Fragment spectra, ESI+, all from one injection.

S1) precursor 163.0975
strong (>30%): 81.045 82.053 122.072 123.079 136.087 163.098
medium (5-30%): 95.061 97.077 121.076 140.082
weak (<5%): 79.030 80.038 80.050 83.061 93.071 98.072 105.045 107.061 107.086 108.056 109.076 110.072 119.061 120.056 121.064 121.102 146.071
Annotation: Composition C8H11N4+; not identified further. Estimated probability 1.00. Observed at 11.1 min.
Assigned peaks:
- 81.045: C4H5N2+ (loss of C4H6N2)
- 95.061: C5H7N2+ (loss of C3H4N2)
- 97.077: C5H9N2+ (loss of C3H2N2)
- 121.076: C7H9N2+ (loss of CH2N2)
- 122.072: C6H8N3+ (loss of C2H3N)
- 123.079: C6H9N3+•
- 136.087: C7H10N3+ (loss of HCN)
- 163.098: C8H11N4+ (precursor)

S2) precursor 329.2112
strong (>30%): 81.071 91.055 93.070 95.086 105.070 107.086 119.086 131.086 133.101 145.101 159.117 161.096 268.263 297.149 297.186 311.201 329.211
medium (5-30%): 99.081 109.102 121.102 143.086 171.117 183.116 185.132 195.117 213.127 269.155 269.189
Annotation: Composition C21H29O3+; not identified further. Estimated probability 1.00. Observed at 10.5 min.
Assigned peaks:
- 81.071: C6H9+
- 91.055: C7H7+
- 93.070: C7H9+
- 95.086: C7H11+
- 99.081: C6H11O+
- 105.070: C8H9+
- 107.086: C8H11+
- 109.102: C8H13+
- 119.086: C9H11+
- 121.102: C9H13+
- 131.086: C10H11+
- 143.086: C11H11+
- 159.117: C12H15+
- 161.096: C11H13O+
- 171.117: C13H15+
- 185.132: C14H17+
- 195.117: C15H15+
- 213.127: C15H17O+
- 269.155: C18H21O2+ (loss of C3H8O)
- 297.186: C20H25O2+ (loss of CH4O)
- 311.201: C21H27O2+ (loss of H2O)
- 329.211: C21H29O3+ (precursor)

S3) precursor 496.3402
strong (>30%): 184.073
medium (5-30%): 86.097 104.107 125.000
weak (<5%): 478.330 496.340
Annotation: Level 3: LPC 16:0 | C24H50NO7P | [M+H]+. The spectrum gives chain length, not branching or attachment site. Observed at 10.1 min.
Assigned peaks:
- 86.097: C5H12N+
- 104.107: C5H14NO+
- 125.000: C2H6O4P+
- 184.073: C5H15NO4P+
- 496.340: C24H51NO7P+ (precursor)

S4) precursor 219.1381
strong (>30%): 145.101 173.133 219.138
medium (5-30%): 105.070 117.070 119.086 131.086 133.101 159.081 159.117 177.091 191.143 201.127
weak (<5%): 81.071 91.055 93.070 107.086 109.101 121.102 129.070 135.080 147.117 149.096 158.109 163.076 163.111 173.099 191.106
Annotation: Composition C14H19O2+; not identified further. Estimated probability 1.00. Observed at 9.6 min.
Assigned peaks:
- 91.055: C7H7+
- 93.070: C7H9+
- 105.070: C8H9+
- 107.086: C8H11+
- 117.070: C9H9+
- 119.086: C9H11+
- 121.102: C9H13+ (loss of C5H6O2)
- 131.086: C10H11+ (loss of C4H8O2)
- 147.117: C11H15+ (loss of C3H4O2)
- 159.081: C11H11O+ (loss of C3H8O)
- 159.117: C12H15+ (loss of C2H4O2)
- 173.133: C13H17+ (loss of CH2O2)
- 177.091: C11H13O2+ (loss of C3H6)
- 191.143: C13H19O+ (loss of CO)
- 201.127: C14H17O+ (loss of H2O)
- 219.138: C14H19O2+ (precursor)

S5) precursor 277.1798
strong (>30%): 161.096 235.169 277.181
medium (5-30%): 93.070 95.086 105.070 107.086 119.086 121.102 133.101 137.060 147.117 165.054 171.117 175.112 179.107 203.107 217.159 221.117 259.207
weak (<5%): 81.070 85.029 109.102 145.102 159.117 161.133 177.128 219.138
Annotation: Composition C17H25O3+; not identified further. Estimated probability 1.00. Observed at 10.5 min.
Assigned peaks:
- 81.070: C6H9+
- 85.029: C4H5O2+
- 93.070: C7H9+
- 95.086: C7H11+
- 105.070: C8H9+
- 107.086: C8H11+
- 109.102: C8H13+
- 119.086: C9H11+
- 121.102: C9H13+
- 137.060: C8H9O2+
- 147.117: C11H15+
- 159.117: C12H15+
- 161.096: C11H13O+
- 165.054: C9H9O3+
- 171.117: C13H15+
- 175.112: C12H15O+
- 179.107: C11H15O2+ (loss of C6H10O)
- 203.107: C13H15O2+ (loss of C4H10O)
- 217.159: C15H21O+ (loss of C2H4O2)
- 219.138: C14H19O2+ (loss of C3H6O)
- 221.117: C13H17O3+ (loss of C4H8)
- 235.169: C15H23O2+ (loss of C2H2O)
- 277.181: C17H25O3+ (precursor)

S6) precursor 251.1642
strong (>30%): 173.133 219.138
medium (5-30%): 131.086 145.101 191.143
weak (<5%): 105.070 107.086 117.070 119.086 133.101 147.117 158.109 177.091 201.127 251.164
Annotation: C15H23O3+; most likely C15H22O3 as [M+H]+. No structure assigned. Estimated probability 0.96. Observed at 9.6 min.
Assigned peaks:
- 131.086: C10H11+
- 173.133: C13H17+ (loss of C2H6O3)
- 191.143: C13H19O+ (loss of C2H4O2)
- 219.138: C14H19O2+ (loss of CH4O)
- 251.164: C15H23O3+ (precursor)
Chance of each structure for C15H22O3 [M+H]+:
- C=C1C2CCC(C)(C)C1CCC(=O)C2C(=O)OC (6%)
- 3-(2-adamantyl)-2-(methoxymethyl)prop-2-enoic acid, COCC(=CC1C2CC3CC(C2)CC1C3)C(=O)O (4%)
- none of these (90%)

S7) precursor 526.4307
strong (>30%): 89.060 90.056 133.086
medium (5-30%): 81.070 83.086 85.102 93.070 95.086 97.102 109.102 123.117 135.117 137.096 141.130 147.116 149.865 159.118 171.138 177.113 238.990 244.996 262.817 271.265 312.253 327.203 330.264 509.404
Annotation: Composition C27H60NO8+; not identified further. Class: Organooxygen compounds. Estimated probability 1.00. Observed at 11.1 min.
Assigned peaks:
- 81.070: C6H9+
- 83.086: C6H11+
- 85.102: C6H13+
- 93.070: C7H9+
- 95.086: C7H11+
- 97.102: C7H13+
- 109.102: C8H13+
- 123.117: C9H15+
- 135.117: C10H15+
- 137.096: C9H13O+
- 159.118: C12H15+
- 271.265: C17H35O2+
- 327.203: C14H31O8+

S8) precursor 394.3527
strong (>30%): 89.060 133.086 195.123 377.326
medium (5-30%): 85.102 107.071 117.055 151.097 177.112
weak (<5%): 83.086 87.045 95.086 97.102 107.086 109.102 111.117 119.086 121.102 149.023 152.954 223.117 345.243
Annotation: C21H48NO5+; most likely C21H44O5 as [M+NH4]+. No structure assigned. Class: Organooxygen compounds. Estimated probability 0.95. Observed at 11.0 min.
Assigned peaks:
- 85.102: C6H13+
- 107.071: C4H11O3+
- 117.055: C5H9O3+
- 151.097: C6H15O4+
- 195.123: C8H19O5+
Chance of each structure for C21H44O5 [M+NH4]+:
- 2-[2-[2-(2-tridecoxyethoxy)ethoxy]ethoxy]ethanol, CCCCCCCCCCCCCOCCOCCOCCOCCO (13%)
- 2-[2-[2-(2-tridecan-7-yloxyethoxy)ethoxy]ethoxy]ethanol, CCCCCCC(CCCCCC)OCCOCCOCCOCCO (6%)
- CCCCCCCCCCCC(C)OCCOCCOCCOCCO (in silico) (4%)
- none of these (77%)

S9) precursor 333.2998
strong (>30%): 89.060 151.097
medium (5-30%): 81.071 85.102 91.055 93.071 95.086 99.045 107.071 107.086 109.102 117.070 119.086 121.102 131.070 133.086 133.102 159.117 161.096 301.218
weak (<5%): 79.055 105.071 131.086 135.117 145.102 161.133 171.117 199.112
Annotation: C19H41O4+; most likely C19H40O4 as [M+H]+. No structure assigned. Class: Organooxygen compounds. Estimated probability 0.96. Observed at 11.1 min.
Assigned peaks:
- 79.055: C6H7+
- 81.071: C6H9+
- 85.102: C6H13+
- 91.055: C7H7+
- 93.071: C7H9+
- 95.086: C7H11+
- 99.045: C5H7O2+
- 105.071: C8H9+
- 107.071: C4H11O3+
- 107.086: C8H11+
- 109.102: C8H13+
- 119.086: C9H11+
- 121.102: C9H13+
- 131.070: C6H11O3+
- 135.117: C10H15+
- 151.097: C6H15O4+
- 161.133: C12H17+
Chance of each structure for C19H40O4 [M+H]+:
- 2-[2-(2-tridecoxyethoxy)ethoxy]ethanol, CCCCCCCCCCCCCOCCOCCOCCO (51%)
- none of these (49%)

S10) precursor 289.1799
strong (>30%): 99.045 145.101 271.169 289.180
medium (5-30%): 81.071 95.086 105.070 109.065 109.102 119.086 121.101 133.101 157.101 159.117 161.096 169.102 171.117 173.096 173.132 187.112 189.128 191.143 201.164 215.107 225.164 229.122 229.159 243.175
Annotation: Composition C18H25O3+; not identified further. Estimated probability 1.00. Observed at 9.8 min.
Assigned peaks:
- 81.071: C6H9+
- 95.086: C7H11+
- 99.045: C5H7O2+
- 105.070: C8H9+
- 109.065: C7H9O+
- 109.102: C8H13+
- 119.086: C9H11+
- 121.101: C9H13+
- 157.101: C12H13+
- 159.117: C12H15+
- 161.096: C11H13O+
- 169.102: C13H13+
- 171.117: C13H15+
- 173.096: C12H13O+
- 173.132: C13H17+
- 187.112: C13H15O+
- 189.128: C13H17O+
- 191.143: C13H19O+ (loss of C5H6O2)
- 201.164: C15H21+ (loss of C3H4O3)
- 215.107: C14H15O2+ (loss of C4H10O)
- 225.164: C17H21+ (loss of CH2O2 + H2O)
- 229.122: C15H17O2+ (loss of C3H8O)
- 243.175: C17H23O+ (loss of CH2O2)
- 289.180: C18H25O3+ (precursor)

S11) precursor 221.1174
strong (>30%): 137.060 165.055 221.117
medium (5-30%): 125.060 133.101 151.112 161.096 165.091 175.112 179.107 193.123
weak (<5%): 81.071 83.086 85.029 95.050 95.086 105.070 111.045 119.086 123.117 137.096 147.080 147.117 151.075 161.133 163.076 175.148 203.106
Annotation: Composition C13H17O3+; not identified further. Estimated probability 1.00. Observed at 10.2 min.
Assigned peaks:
- 83.086: C6H11+
- 85.029: C4H5O2+
- 95.050: C6H7O+
- 95.086: C7H11+
- 105.070: C8H9+
- 111.045: C6H7O2+
- 119.086: C9H11+
- 123.117: C9H15+ (loss of C4H2O3)
- 125.060: C7H9O2+ (loss of C6H8O)
- 137.060: C8H9O2+ (loss of C5H8O)
- 147.080: C10H11O+ (loss of C3H6O2)
- 147.117: C11H15+ (loss of C2H2O3)
- 151.075: C9H11O2+ (loss of C4H6O)
- 151.112: C10H15O+ (loss of C3H2O2)
- 161.096: C11H13O+ (loss of C2H4O2)
- 163.076: C10H11O2+ (loss of C3H6O)
- 165.055: C9H9O3+ (loss of C4H8)
- 165.091: C10H13O2+ (loss of C3H4O)
- 175.112: C12H15O+ (loss of CH2O2)
- 179.107: C11H15O2+ (loss of C2H2O)
- 193.123: C12H17O2+ (loss of CO)
- 221.117: C13H17O3+ (precursor)

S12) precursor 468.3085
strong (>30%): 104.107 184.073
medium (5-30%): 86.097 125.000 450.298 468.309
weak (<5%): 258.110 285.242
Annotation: LPC 14:0, C22H46NO7P, [M+H]+; lysophosphatidylcholine by its class-specific fragments. Branching and the place of the chain on the backbone are not determined. Observed at 9.7 min.
Assigned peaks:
- 86.097: C5H12N+
- 104.107: C5H14NO+
- 125.000: C2H6O4P+
- 184.073: C5H15NO4P+
- 468.309: C22H47NO7P+ (precursor)

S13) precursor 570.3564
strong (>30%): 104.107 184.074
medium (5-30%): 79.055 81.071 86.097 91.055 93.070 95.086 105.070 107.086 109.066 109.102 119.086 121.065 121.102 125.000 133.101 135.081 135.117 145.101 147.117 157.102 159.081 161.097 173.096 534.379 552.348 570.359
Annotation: Level 3: LPC 22:5 | C30H52NO7P | [M+H]+. Observed at 10.1 min.
Assigned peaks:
- 79.055: C6H7+
- 81.071: C6H9+
- 86.097: C5H12N+
- 91.055: C7H7+
- 93.070: C7H9+
- 95.086: C7H11+
- 104.107: C5H14NO+
- 105.070: C8H9+
- 107.086: C8H11+
- 109.066: C7H9O+
- 109.102: C8H13+
- 119.086: C9H11+
- 121.065: C8H9O+
- 121.102: C9H13+
- 125.000: C2H6O4P+
- 135.081: C9H11O+
- 135.117: C10H15+
- 147.117: C11H15+
- 157.102: C12H13+
- 159.081: C11H11O+
- 161.097: C11H13O+
- 173.096: C12H13O+
- 184.074: C5H15NO4P+
- 552.348: C30H51NO6P+ (loss of H2O)
- 570.359: C30H53NO7P+ (precursor)

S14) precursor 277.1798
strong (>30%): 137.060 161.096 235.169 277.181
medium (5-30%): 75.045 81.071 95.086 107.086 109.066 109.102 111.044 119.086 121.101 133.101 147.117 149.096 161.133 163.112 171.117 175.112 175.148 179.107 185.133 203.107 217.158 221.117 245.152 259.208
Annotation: Composition C17H25O3+; not identified further. Estimated probability 1.00. Observed at 10.7 min.
Assigned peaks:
- 75.045: C3H7O2+
- 81.071: C6H9+
- 95.086: C7H11+
- 107.086: C8H11+
- 109.066: C7H9O+
- 109.102: C8H13+
- 111.044: C6H7O2+
- 119.086: C9H11+
- 121.101: C9H13+
- 137.060: C8H9O2+
- 147.117: C11H15+
- 149.096: C10H13O+
- 161.096: C11H13O+
- 161.133: C12H17+
- 163.112: C11H15O+
- 171.117: C13H15+
- 175.112: C12H15O+
- 175.148: C13H19+
- 179.107: C11H15O2+ (loss of C6H10O)
- 185.133: C14H17+ (loss of C3H8O3)
- 203.107: C13H15O2+ (loss of C4H10O)
- 277.181: C17H25O3+ (precursor)

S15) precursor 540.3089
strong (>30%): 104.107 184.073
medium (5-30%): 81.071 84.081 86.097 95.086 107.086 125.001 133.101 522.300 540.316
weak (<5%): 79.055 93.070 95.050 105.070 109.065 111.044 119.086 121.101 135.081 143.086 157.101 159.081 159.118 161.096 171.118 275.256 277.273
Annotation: Level 3: LPC 20:6 | C28H46NO7P | [M+H]+. Double-bond position and branching are not determined. Observed at 9.6 min.
Assigned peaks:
- 81.071: C6H9+
- 84.081: C5H10N+
- 86.097: C5H12N+
- 93.070: C7H9+
- 95.086: C7H11+
- 104.107: C5H14NO+
- 105.070: C8H9+
- 107.086: C8H11+
- 119.086: C9H11+
- 121.101: C9H13+
- 125.001: C2H6O4P+
- 135.081: C9H11O+
- 184.073: C5H15NO4P+
- 522.300: C28H45NO6P+ (loss of H2O)
- 540.316: C28H47NO7P+ (precursor)

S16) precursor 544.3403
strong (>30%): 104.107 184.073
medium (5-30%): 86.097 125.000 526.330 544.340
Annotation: Fragments are those of a lysophosphatidylcholine. Mass fits LPC 20:4, C28H50NO7P, as [M+H]+. Double-bond position and branching are not determined. Observed at 9.9 min.
Assigned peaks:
- 86.097: C5H12N+
- 104.107: C5H14NO+
- 125.000: C2H6O4P+
- 184.073: C5H15NO4P+
- 526.330: C28H49NO6P+ (loss of H2O)
- 544.340: C28H51NO7P+ (precursor)

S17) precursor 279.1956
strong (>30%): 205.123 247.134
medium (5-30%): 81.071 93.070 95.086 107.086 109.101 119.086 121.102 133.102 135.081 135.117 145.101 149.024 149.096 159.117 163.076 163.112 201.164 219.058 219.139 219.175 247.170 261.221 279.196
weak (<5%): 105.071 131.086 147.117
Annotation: Composition C17H27O3+; not identified further. Estimated probability 1.00. Observed at 10.2 min.
Assigned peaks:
- 81.071: C6H9+
- 93.070: C7H9+
- 95.086: C7H11+
- 105.071: C8H9+
- 107.086: C8H11+
- 109.101: C8H13+
- 119.086: C9H11+
- 121.102: C9H13+
- 131.086: C10H11+
- 135.081: C9H11O+
- 135.117: C10H15+
- 147.117: C11H15+
- 149.096: C10H13O+
- 159.117: C12H15+
- 163.076: C10H11O2+
- 163.112: C11H15O+
- 201.164: C15H21+ (loss of C2H6O3)
- 205.123: C13H17O2+ (loss of C4H10O)
- 219.139: C14H19O2+ (loss of C3H8O)
- 219.175: C15H23O+ (loss of C2H4O2)
- 247.170: C16H23O2+ (loss of CH4O)
- 279.196: C17H27O3+ (precursor)

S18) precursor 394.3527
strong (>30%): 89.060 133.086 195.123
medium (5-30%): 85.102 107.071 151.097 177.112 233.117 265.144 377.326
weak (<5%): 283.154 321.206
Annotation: C21H48NO5+; most likely C21H44O5 as [M+NH4]+. No structure assigned. Class: Organooxygen compounds. Estimated probability 0.97. Observed at 11.1 min.
Assigned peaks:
- 85.102: C6H13+
- 107.071: C4H11O3+
- 151.097: C6H15O4+
- 195.123: C8H19O5+
Chance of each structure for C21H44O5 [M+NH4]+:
- 2-[2-[2-(2-tridecoxyethoxy)ethoxy]ethoxy]ethanol, CCCCCCCCCCCCCOCCOCCOCCOCCO (13%)
- 2-[2-[2-(2-tridecan-7-yloxyethoxy)ethoxy]ethoxy]ethanol, CCCCCCC(CCCCCC)OCCOCCOCCOCCO (6%)
- CCCCCCCCCCCC(C)OCCOCCOCCOCCO (in silico) (4%)
- none of these (77%)

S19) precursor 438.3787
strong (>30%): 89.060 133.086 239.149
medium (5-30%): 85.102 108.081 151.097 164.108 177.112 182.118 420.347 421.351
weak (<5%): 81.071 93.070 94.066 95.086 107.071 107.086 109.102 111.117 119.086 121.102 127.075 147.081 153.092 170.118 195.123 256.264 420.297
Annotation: C23H52NO6+; most likely C23H48O6 as [M+NH4]+. No structure assigned. Class: Organooxygen compounds. Estimated probability 0.95. Observed at 11.0 min.
Assigned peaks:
- 81.071: C6H9+
- 85.102: C6H13+
- 95.086: C7H11+
- 107.086: C8H11+
- 151.097: C6H15O4+
- 164.108: C10H14NO+
- 182.118: C10H16NO2+
- 195.123: C8H19O5+
- 239.149: C10H23O6+
Chance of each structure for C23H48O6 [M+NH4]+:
- 2-[2-[2-[2-(2-tridecoxyethoxy)ethoxy]ethoxy]ethoxy]ethanol, CCCCCCCCCCCCCOCCOCCOCCOCCOCCO (30%)
- none of these (70%)

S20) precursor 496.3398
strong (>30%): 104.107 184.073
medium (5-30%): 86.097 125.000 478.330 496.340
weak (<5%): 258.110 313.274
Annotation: lysophosphatidylcholine; LPC 16:0; C24H50NO7P; [M+H]+. The spectrum gives chain length, not branching or attachment site. Observed at 10.2 min.
Assigned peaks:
- 86.097: C5H12N+
- 104.107: C5H14NO+
- 125.000: C2H6O4P+
- 184.073: C5H15NO4P+
- 496.340: C24H51NO7P+ (precursor)

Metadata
Instrument: Q Exactive
Preparation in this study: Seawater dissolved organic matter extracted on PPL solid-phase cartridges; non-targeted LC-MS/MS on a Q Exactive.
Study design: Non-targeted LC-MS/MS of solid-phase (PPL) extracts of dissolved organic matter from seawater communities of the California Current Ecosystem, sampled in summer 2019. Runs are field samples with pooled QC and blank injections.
Run type: pooled QC
Study: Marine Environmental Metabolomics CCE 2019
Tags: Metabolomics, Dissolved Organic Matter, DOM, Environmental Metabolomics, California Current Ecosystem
